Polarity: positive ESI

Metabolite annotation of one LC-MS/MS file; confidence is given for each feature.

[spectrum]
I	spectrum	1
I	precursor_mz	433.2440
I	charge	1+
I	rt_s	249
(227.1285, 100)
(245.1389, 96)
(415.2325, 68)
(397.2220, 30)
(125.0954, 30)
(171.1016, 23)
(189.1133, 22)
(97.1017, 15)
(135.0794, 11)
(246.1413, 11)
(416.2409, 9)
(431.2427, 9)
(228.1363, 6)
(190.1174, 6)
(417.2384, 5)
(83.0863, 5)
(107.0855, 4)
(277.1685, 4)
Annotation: Ion formula probably C21H37O9+.
Assigned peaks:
- 415.2325 C21H35O8+ loss of H2O
- 397.2220 C21H33O7+ loss of 2 H2O
- 245.1389 C12H21O5+
- 227.1285 C12H19O4+
- 171.1016 C9H15O3+
- 125.0954 C8H13O+
- 107.0855 C8H11+
- 97.1017 C7H13+
- 83.0863 C6H11+

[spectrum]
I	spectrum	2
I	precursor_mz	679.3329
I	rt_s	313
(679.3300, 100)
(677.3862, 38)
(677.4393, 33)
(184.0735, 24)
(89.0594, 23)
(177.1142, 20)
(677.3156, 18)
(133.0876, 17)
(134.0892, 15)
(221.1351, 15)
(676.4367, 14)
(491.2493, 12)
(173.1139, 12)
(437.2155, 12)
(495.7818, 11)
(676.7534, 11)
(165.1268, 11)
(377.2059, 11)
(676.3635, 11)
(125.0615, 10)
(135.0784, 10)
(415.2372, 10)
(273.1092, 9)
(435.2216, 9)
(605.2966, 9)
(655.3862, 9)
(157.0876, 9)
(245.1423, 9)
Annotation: No confident match or formula.

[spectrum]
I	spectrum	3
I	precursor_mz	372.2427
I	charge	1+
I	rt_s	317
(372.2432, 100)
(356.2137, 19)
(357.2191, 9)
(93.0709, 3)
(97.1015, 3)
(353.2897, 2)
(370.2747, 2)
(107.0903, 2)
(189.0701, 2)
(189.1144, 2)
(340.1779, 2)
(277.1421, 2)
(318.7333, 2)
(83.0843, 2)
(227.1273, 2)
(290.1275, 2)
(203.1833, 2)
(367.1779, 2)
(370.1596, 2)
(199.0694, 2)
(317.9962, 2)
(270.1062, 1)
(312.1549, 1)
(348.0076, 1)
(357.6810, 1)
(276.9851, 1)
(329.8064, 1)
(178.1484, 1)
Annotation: Composition C25H30N3+; not identified further. Likely class: Benzene and substituted derivatives. Confidence 0.99.
Assigned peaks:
- 372.2432 C25H30N3+ (precursor)
- 356.2137 C24H26N3+ loss of CH4
- 189.0701 C15H9+
- 97.1015 C7H13+

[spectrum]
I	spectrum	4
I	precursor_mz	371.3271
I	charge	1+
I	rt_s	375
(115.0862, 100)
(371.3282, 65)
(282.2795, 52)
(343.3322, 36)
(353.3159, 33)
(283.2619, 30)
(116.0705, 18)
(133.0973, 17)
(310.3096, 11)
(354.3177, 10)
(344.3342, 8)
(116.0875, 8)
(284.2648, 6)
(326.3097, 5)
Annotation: Composition C21H43N2O3+; not identified further. Confidence 1.00.
Assigned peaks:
- 371.3282 C21H43N2O3+ (precursor)
- 353.3159 C21H41N2O2+ loss of H2O
- 343.3322 C20H43N2O2+ loss of CO
- 310.3096 C20H40NO+ loss of CH3NO2
- 283.2619 C18H35O2+ loss of C3H8N2O
- 282.2795 C18H36NO+ loss of C3H7NO2
- 133.0973 C5H13N2O2+
- 116.0705 C5H10NO2+
- 115.0862 C5H11N2O+

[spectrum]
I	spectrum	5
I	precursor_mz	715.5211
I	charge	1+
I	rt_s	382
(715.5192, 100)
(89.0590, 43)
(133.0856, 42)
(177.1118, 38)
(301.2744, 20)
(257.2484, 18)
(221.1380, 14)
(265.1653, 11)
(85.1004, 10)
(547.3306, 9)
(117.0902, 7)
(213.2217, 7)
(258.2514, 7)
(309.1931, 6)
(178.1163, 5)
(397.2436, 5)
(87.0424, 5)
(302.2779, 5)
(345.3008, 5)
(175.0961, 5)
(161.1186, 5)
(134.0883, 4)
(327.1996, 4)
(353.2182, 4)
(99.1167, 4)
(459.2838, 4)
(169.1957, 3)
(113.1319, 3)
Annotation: C36H75O13+; most likely C36H74O13 as [M+H]+. No structure assigned. Confidence 0.96.
Candidates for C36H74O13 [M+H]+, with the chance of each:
- CCCCCCCCCCCCOCCOCCOCCOCCOCCOCCOCCOCCOCCOCCOCCOCCO 0.30
- not listed 0.70
Assigned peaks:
- 715.5192 C36H75O13+ (precursor)
- 547.3306 C24H51O13+
- 397.2436 C18H37O9+
- 353.2182 C16H33O8+
- 345.3008 C20H41O4+
- 301.2744 C18H37O3+
- 265.1653 C12H25O6+
- 257.2484 C16H33O2+
- 221.1380 C10H21O5+
- 213.2217 C14H29O+
- 177.1118 C8H17O4+
- 175.0961 C8H15O4+
- 169.1957 C12H25+
- 133.0856 C6H13O3+
- 117.0902 C6H13O2+
- 113.1319 C8H17+
- 99.1167 C7H15+
- 89.0590 C4H9O2+
- 85.1004 C6H13+

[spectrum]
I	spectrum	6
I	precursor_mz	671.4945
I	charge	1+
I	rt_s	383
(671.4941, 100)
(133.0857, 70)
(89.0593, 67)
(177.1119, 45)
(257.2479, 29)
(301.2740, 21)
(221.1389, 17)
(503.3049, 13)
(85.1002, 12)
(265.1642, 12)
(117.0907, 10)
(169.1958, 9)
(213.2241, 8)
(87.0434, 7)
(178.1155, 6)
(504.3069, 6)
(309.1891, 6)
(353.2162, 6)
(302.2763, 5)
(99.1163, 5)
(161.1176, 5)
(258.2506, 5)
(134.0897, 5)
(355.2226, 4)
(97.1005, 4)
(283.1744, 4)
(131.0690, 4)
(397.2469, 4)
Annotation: C34H71O12+; most likely C34H70O12 as [M+H]+. No structure assigned. Likely class: Organooxygen compounds. Confidence 0.96.
Candidates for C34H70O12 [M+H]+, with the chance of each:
- CCCCCCCCCCCCOCCOCCOCCOCCOCCOCCOCCOCCOCCOCCOCCO 0.45
- not listed 0.55
Assigned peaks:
- 671.4941 C34H71O12+ (precursor)
- 503.3049 C22H47O12+
- 353.2162 C16H33O8+
- 301.2740 C18H37O3+
- 283.1744 C12H27O7+
- 265.1642 C12H25O6+
- 257.2479 C16H33O2+
- 221.1389 C10H21O5+
- 177.1119 C8H17O4+
- 169.1958 C12H25+
- 161.1176 C8H17O3+
- 133.0857 C6H13O3+
- 117.0907 C6H13O2+
- 99.1163 C7H15+
- 97.1005 C7H13+
- 89.0593 C4H9O2+
- 87.0434 C4H7O2+
- 85.1002 C6H13+

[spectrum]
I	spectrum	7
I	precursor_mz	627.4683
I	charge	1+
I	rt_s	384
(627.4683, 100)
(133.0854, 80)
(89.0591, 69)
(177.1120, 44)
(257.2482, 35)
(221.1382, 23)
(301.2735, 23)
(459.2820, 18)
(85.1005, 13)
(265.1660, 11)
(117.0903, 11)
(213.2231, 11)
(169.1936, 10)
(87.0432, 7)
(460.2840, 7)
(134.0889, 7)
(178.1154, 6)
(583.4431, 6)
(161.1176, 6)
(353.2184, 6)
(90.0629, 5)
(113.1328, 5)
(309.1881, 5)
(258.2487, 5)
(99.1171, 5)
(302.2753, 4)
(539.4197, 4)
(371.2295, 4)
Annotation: C32H67O11+; most likely C32H66O11 as [M+H]+. No structure assigned. Confidence 0.98.
Candidates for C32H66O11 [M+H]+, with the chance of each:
- CCCCCCCCCCCCOCCOCCOCCOCCOCCOCCOCCOCCOCCOCCO 0.46
- not listed 0.54
Assigned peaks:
- 627.4683 C32H67O11+ (precursor)
- 583.4431 C30H63O10+ loss of C2H4O
- 459.2820 C20H43O11+
- 353.2184 C16H33O8+
- 301.2735 C18H37O3+
- 257.2482 C16H33O2+
- 221.1382 C10H21O5+
- 177.1120 C8H17O4+
- 161.1176 C8H17O3+
- 133.0854 C6H13O3+
- 117.0903 C6H13O2+
- 113.1328 C8H17+
- 99.1171 C7H15+
- 89.0591 C4H9O2+
- 87.0432 C4H7O2+
- 85.1005 C6H13+

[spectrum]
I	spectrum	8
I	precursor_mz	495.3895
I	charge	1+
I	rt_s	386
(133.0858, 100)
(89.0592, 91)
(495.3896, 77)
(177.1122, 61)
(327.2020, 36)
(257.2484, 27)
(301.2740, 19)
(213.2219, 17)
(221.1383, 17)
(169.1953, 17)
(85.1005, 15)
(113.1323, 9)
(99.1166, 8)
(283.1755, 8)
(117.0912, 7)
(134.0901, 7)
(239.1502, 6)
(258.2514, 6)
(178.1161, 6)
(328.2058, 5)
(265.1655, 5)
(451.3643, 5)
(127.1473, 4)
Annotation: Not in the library, but it fragments like Laureth-5 (CCCCCCCCCCCCOCCOCCOCCOCCOCCO) offset by +88.0524 = +C4H8O2. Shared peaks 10, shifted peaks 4. Formula C26H54O8, [M+H]+. The scaffold is a hypothesis.
Assigned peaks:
- 495.3896 C26H55O8+ (precursor)
- 327.2020 C14H31O8+
- 283.1755 C12H27O7+
- 265.1655 C12H25O6+
- 257.2484 C16H33O2+
- 221.1383 C10H21O5+
- 177.1122 C8H17O4+
- 169.1953 C12H25+
- 133.0858 C6H13O3+
- 127.1473 C9H19+
- 117.0912 C6H13O2+
- 113.1323 C8H17+
- 99.1166 C7H15+
- 89.0592 C4H9O2+
- 85.1005 C6H13+

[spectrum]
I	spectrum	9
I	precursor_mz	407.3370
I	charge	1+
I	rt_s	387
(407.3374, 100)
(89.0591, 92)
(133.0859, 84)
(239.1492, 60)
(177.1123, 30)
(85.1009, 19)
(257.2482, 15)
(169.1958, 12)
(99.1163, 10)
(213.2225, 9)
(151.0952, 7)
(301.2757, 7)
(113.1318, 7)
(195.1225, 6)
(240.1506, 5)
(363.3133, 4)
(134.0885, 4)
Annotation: [M+H]+, C22H46O6, CCCCCCCCCCCCOCCOCCOCCOCCOCCO, Laureth-5 [level 2] Branching and double-bond position are not determined by this spectrum.
Assigned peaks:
- 407.3374 C22H47O6+ (precursor)
- 239.1492 C10H23O6+
- 195.1225 C8H19O5+
- 169.1958 C12H25+
- 113.1318 C8H17+
- 99.1163 C7H15+
- 85.1009 C6H13+

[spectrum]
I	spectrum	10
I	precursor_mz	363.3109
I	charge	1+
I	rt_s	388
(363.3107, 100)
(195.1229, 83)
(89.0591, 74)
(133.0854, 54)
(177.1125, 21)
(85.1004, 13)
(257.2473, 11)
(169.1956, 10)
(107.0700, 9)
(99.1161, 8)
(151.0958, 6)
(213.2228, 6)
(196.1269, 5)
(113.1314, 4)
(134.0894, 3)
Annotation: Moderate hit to 3,6,9,12-Tetraoxatetracosan-1-ol, CCCCCCCCCCCCOCCOCCOCCOCCO; C20H42O5 as [M+H]+. The formula is firmer than the structure. Chain isomers are possible.
Assigned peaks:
- 363.3107 C20H43O5+ (precursor)
- 257.2473 C16H33O2+
- 195.1229 C8H19O5+
- 169.1956 C12H25+
- 151.0958 C6H15O4+

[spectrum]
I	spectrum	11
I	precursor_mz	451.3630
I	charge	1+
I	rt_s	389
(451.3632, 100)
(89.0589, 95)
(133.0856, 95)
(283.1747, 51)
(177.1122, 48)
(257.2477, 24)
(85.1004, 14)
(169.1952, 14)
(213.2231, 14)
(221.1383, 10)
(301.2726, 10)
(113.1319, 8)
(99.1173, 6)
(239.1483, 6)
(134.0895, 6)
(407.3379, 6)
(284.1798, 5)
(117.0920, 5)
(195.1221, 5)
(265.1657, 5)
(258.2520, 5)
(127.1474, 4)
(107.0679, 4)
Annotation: C24H51O7+; most likely C24H50O7 as [M+H]+. No structure assigned. Confidence 0.99.
Candidates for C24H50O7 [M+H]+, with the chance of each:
- Hexaethylene glycol monododecyl ether, CCCCCCCCCCCCOCCOCCOCCOCCOCCOCCO 0.46
- not listed 0.54
Assigned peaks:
- 451.3632 C24H51O7+ (precursor)
- 407.3379 C22H47O6+ loss of C2H4O
- 301.2726 C18H37O3+
- 283.1747 C12H27O7+
- 265.1657 C12H25O6+
- 257.2477 C16H33O2+
- 239.1483 C10H23O6+
- 195.1221 C8H19O5+
- 169.1952 C12H25+
- 127.1474 C9H19+
- 113.1319 C8H17+
- 99.1173 C7H15+
- 85.1004 C6H13+

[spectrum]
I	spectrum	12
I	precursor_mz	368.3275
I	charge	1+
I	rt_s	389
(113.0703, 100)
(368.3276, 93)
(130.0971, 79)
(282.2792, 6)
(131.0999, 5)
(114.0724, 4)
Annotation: C21H42N3O2+; most likely C21H41N3O2 as [M+H]+. No structure assigned. Confidence 0.94.
Candidates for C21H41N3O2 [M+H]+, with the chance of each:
- CCCCCCCCCCCCCCCC(=O)NCCN1CCNC1=O (in silico) 0.24
- not listed 0.76
Assigned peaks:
- 368.3276 C21H42N3O2+ (precursor)
- 282.2792 C18H36NO+ loss of C3H6N2O
- 130.0971 C5H12N3O+
- 113.0703 C5H9N2O+

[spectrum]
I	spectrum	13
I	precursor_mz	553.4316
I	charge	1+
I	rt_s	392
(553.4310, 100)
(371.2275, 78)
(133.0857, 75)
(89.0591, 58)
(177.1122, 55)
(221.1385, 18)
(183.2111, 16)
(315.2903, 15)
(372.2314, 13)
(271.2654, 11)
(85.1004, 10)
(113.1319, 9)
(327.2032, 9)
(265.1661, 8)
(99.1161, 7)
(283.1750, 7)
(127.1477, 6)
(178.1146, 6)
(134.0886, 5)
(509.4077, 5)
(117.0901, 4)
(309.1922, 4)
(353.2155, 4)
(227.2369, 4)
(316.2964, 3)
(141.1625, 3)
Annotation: C29H61O9+; most likely C29H60O9 as [M+H]+. No structure assigned. Confidence 0.98.
Candidates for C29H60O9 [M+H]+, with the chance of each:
- CCCCCCCCCCCCCOCCOCCOCCOCCOCCOCCOCCOCCO 0.36
- CC(C)CCCCCCCCCCOCCOCCOCCOCCOCCOCCOCCOCCO 0.05
- not listed 0.59
Assigned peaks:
- 553.4310 C29H61O9+ (precursor)
- 371.2275 C16H35O9+
- 353.2155 C16H33O8+
- 315.2903 C19H39O3+
- 309.1922 C14H29O7+
- 283.1750 C12H27O7+
- 227.2369 C15H31O+
- 221.1385 C10H21O5+
- 183.2111 C13H27+
- 177.1122 C8H17O4+
- 133.0857 C6H13O3+
- 127.1477 C9H19+
- 117.0901 C6H13O2+
- 113.1319 C8H17+
- 99.1161 C7H15+
- 89.0591 C4H9O2+
- 85.1004 C6H13+

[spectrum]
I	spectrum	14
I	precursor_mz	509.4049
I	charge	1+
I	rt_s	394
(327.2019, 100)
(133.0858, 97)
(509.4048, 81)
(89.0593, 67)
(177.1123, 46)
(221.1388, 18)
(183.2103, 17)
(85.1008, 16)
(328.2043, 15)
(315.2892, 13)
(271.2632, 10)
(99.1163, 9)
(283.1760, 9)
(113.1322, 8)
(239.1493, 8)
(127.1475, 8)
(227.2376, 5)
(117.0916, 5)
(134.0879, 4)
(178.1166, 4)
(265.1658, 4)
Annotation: C27H57O8+; most likely C27H56O8 as [M+H]+. No structure assigned. Confidence 0.90.
Candidates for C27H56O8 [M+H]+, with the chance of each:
- CCCCCCCCCCCCCOCCOCCOCCOCCOCCOCCOCCO 0.27
- CC(C)CCCCCCCCCCOCCOCCOCCOCCOCCOCCOCCO 0.11
- not listed 0.62
Assigned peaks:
- 509.4048 C27H57O8+ (precursor)
- 327.2019 C14H31O8+
- 315.2892 C19H39O3+
- 283.1760 C12H27O7+
- 271.2632 C17H35O2+
- 239.1493 C10H23O6+
- 227.2376 C15H31O+
- 183.2103 C13H27+
- 127.1475 C9H19+
- 117.0916 C6H13O2+
- 113.1322 C8H17+
- 99.1163 C7H15+
- 85.1008 C6H13+

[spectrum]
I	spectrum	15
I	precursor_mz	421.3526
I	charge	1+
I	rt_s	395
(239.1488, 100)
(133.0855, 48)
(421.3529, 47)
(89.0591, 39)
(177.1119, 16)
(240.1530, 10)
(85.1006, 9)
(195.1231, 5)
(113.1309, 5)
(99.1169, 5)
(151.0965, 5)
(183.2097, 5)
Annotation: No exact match. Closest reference: Laureth-5, CCCCCCCCCCCCOCCOCCOCCOCCOCCO ([M+H]+ 407.3367), shifted by +14.0157 (+CH2). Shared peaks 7, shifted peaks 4. So [M+H]+ of C23H48O6. Most simply one more CH2 (methylated form or homolog), position undetermined. Treat the relationship as a lead only.
Assigned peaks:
- 421.3529 C23H49O6+ (precursor)
- 239.1488 C10H23O6+
- 195.1231 C8H19O5+
- 183.2097 C13H27+
- 151.0965 C6H15O4+
- 99.1169 C7H15+
- 85.1006 C6H13+

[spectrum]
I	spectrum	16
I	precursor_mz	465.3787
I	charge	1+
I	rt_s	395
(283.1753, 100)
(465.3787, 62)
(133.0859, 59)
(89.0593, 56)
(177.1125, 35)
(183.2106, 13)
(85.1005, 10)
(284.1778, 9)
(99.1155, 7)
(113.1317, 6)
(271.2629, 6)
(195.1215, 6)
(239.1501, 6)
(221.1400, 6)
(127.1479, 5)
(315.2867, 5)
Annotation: C25H53O7+; most likely C25H52O7 as [M+H]+. No structure assigned. Confidence 0.99.
Candidates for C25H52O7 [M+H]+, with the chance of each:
- CCCCCCCCCCCCCOCCOCCOCCOCCOCCOCCO 0.34
- CC(C)CCCCCCCCCCOCCOCCOCCOCCOCCOCCO 0.13
- not listed 0.53
Assigned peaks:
- 465.3787 C25H53O7+ (precursor)
- 283.1753 C12H27O7+
- 271.2629 C17H35O2+
- 183.2106 C13H27+
- 127.1479 C9H19+
- 113.1317 C8H17+
- 85.1005 C6H13+

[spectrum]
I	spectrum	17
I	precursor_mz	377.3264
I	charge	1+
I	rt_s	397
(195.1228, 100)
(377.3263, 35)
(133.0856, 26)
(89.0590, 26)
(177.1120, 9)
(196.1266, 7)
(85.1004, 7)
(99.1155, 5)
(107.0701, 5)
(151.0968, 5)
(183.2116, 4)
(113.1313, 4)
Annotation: C21H45O5+; most likely C21H44O5 as [M+H]+. No structure assigned. Likely class: Organooxygen compounds. Confidence 0.98.
Candidates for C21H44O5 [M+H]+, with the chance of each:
- 2-[2-[2-(2-tridecoxyethoxy)ethoxy]ethoxy]ethanol, CCCCCCCCCCCCCOCCOCCOCCOCCO 0.43
- 2-[2-[2-[2-(11-methyldodecoxy)ethoxy]ethoxy]ethoxy]ethanol, CC(C)CCCCCCCCCCOCCOCCOCCOCCO 0.05
- not listed 0.52
Assigned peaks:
- 377.3263 C21H45O5+ (precursor)
- 195.1228 C8H19O5+
- 183.2116 C13H27+
- 151.0968 C6H15O4+
- 107.0701 C4H11O3+
- 85.1004 C6H13+

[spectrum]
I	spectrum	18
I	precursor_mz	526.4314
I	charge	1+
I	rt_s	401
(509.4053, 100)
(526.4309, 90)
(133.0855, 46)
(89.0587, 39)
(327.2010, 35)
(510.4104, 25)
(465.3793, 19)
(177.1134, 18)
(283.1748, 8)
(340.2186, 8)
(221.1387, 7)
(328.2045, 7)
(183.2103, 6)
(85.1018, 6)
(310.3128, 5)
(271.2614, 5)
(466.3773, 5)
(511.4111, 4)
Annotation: C27H60NO8+; most likely C27H56O8 as [M+NH4]+. No structure assigned. Likely class: Organooxygen compounds. Confidence 0.90.
Candidates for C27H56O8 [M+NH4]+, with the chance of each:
- CCCCCCCCCCCCCOCCOCCOCCOCCOCCOCCOCCO 0.23
- CC(C)CCCCCCCCCCOCCOCCOCCOCCOCCOCCOCCO 0.16
- not listed 0.61
Assigned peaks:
- 526.4309 C27H60NO8+ (precursor)
- 509.4053 C27H57O8+ loss of NH3
- 465.3793 C25H53O7+ loss of C2H7NO
- 327.2010 C14H31O8+
- 283.1748 C12H27O7+
- 183.2103 C13H27+
- 85.1018 C6H13+

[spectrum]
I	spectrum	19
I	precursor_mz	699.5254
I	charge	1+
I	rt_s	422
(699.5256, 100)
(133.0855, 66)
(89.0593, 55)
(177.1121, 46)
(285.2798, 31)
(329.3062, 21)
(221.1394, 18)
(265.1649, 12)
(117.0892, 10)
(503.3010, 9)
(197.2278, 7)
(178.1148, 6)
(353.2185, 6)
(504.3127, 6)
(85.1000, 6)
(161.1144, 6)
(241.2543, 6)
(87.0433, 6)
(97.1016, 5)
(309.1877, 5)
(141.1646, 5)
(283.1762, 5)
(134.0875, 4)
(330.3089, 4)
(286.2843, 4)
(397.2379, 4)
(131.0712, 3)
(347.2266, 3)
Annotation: C36H75O12+; most likely C36H74O12 as [M+H]+. No structure assigned. Confidence 0.96.
Candidates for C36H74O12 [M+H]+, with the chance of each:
- CCCCCCCCCCCCCCOCCOCCOCCOCCOCCOCCOCCOCCOCCOCCOCCO 0.47
- not listed 0.53
Assigned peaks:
- 699.5256 C36H75O12+ (precursor)
- 353.2185 C16H33O8+
- 329.3062 C20H41O3+
- 285.2798 C18H37O2+
- 283.1762 C12H27O7+
- 265.1649 C12H25O6+
- 177.1121 C8H17O4+
- 141.1646 C10H21+
- 133.0855 C6H13O3+
- 131.0712 C6H11O3+
- 97.1016 C7H13+
- 89.0593 C4H9O2+
- 87.0433 C4H7O2+

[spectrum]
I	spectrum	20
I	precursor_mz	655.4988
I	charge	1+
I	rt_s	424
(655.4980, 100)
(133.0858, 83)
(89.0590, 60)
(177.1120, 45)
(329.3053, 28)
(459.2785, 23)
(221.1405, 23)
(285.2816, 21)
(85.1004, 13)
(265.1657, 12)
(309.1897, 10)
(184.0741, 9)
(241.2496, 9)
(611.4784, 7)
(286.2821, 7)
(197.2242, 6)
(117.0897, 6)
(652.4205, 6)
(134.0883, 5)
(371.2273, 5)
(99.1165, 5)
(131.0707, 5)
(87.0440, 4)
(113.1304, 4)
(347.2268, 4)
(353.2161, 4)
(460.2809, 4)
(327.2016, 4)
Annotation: C34H71O11+; most likely C34H70O11 as [M+H]+. No structure assigned. Confidence 0.97.
Candidates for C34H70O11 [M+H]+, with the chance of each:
- CCCCCCCCCCCCCCOCCOCCOCCOCCOCCOCCOCCOCCOCCOCCO 0.47
- not listed 0.53
Assigned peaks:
- 655.4980 C34H71O11+ (precursor)
- 459.2785 C20H43O11+
- 371.2273 C16H35O9+
- 353.2161 C16H33O8+
- 329.3053 C20H41O3+
- 327.2016 C14H31O8+
- 309.1897 C14H29O7+
- 265.1657 C12H25O6+
- 177.1120 C8H17O4+
- 133.0858 C6H13O3+
- 131.0707 C6H11O3+
- 99.1165 C7H15+
- 89.0590 C4H9O2+
- 87.0440 C4H7O2+
- 85.1004 C6H13+
